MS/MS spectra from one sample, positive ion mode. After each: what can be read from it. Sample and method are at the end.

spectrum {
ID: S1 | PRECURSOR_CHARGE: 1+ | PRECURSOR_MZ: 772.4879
81.070(73) (C6H9+), 95.085(65) (C7H11+), 109.101(79) (C8H13+), 162.044(67), 184.073(999) (C5H15NO4P+), 185.076(112), 630.554(292), 631.559(301)
}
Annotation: phosphatidylcholine; PC 36:9; C44H70NO8P; [M+H]+. Observed at 14.3 min. Energy setting: 30.

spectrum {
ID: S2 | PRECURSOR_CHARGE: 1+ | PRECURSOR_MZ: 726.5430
79.054(60) (C6H7+), 81.070(132) (C6H9+), 83.085(54) (C6H11+), 90.033(45) (C6H4N+), 93.070(145) (C7H9+), 95.086(163) (C7H11+), 97.065(51) (C6H9O+), 107.085(81) (C8H11+), 109.101(69) (C8H13+), 121.101(182) (C9H13+),
131.086(44) (C10H11+), 135.117(73) (C10H15+), 161.133(46) (C12H17+), 163.148(131) (C12H19+), 175.150(39), 239.069(42), 243.211(135) (C18H27+), 261.225(51), 294.316(144), 307.299(101) (C21H39O+),
335.258(999) (C21H35O3+), 336.263(55), 392.292(307) (C20H43NO4P+), 510.910(41), 628.251(45)
}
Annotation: Ion formula C41H77NO7P+; adduct and structure open. Likely class: Glycerophospholipids. Observed at 14.4 min. Energy setting: 30.

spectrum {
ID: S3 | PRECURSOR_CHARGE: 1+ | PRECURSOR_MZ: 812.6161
86.096(28), 184.073(999) (C5H15NO4P+), 812.612(22) (precursor)
}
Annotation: Lipid PC 38:3 (C46H86NO8P, [M+H]+); chains and positions are not fixed. Observed at 14.5 min. Energy setting: 30.

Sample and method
Organism: Caenorhabditis elegans
Acquired on: Thermo Orbitrap ID-X Tribrid
Medium: NGM plates with OP50, 51 mM NaCl
Genotype: osm-8(dr170) mutant
Method: positive mode lipidomics, C18
Time: day 1 adult
Material: whole worms (day 1 adults)
Run details: sample source: C.Elegans tissue
Study: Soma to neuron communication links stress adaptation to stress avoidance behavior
